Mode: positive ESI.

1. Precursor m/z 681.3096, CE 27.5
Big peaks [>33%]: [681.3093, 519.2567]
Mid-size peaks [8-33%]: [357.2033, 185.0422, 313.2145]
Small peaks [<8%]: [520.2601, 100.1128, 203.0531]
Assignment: C32H50NaO14+; most likely C32H50O14 as [M+Na]+. No structure assigned. Class: Prenol lipids.
Annotated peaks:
- 185.0422 C6H10NaO5+
- 313.2145 C19H30NaO2+
- 357.2033 C20H30NaO4+
- 519.2567 C26H40NaO9+
- 681.3093 C32H50NaO14+ (precursor)

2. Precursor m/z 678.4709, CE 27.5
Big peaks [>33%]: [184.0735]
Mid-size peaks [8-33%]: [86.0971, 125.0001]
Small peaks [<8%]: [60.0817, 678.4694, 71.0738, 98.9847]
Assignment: Ion formula C35H69NO9P+; adduct and structure open. Class: Glycerophospholipids.
Annotated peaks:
- 60.0817 C3H10N+
- 86.0971 C5H12N+
- 125.0001 C2H6O4P+
- 184.0735 C5H15NO4P+
- 678.4694 C35H69NO9P+ (precursor)

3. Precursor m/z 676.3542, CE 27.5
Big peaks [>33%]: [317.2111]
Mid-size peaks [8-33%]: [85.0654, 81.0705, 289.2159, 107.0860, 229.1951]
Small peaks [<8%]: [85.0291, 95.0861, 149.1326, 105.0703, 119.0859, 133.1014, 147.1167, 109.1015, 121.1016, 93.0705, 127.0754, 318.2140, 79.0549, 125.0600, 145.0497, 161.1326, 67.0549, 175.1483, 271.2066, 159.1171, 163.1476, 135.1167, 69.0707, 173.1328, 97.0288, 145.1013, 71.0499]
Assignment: C32H54NO14+; most likely C32H50O14 as [M+NH4]+. No structure assigned. Class: Prenol lipids.
Annotated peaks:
- 81.0705 C6H9+
- 85.0291 C4H5O2+
- 85.0654 C5H9O+
- 93.0705 C7H9+
- 95.0861 C7H11+
- 105.0703 C8H9+
- 107.0860 C8H11+
- 109.1015 C8H13+
- 119.0859 C9H11+
- 121.1016 C9H13+
- 127.0754 C7H11O2+
- 133.1014 C10H13+
- 147.1167 C11H15+
- 149.1326 C11H17+
- 229.1951 C17H25+
- 289.2159 C19H29O2+
- 317.2111 C20H29O3+

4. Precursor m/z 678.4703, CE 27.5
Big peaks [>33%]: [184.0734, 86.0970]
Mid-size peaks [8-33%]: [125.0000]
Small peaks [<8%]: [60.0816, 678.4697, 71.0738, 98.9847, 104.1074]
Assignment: Ion formula C35H69NO9P+; adduct and structure open. Class: Glycerophospholipids.
Annotated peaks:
- 60.0816 C3H10N+
- 86.0970 C5H12N+
- 125.0000 C2H6O4P+
- 184.0734 C5H15NO4P+
- 678.4697 C35H69NO9P+ (precursor)

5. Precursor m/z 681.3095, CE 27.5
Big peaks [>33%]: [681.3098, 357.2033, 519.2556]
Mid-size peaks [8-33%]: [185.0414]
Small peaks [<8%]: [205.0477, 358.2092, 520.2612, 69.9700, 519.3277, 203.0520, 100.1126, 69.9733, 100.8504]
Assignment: C32H50NaO14+; most likely C32H50O14 as [M+Na]+. No structure assigned. Class: Prenol lipids.
Annotated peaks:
- 185.0414 C6H10NaO5+
- 205.0477 C9H10NaO4+
- 357.2033 C20H30NaO4+
- 519.2556 C26H40NaO9+
- 681.3098 C32H50NaO14+ (precursor)

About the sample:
Source given for the study: Sagittaria trifolia
Acquired on: Q Exactive
Dataset: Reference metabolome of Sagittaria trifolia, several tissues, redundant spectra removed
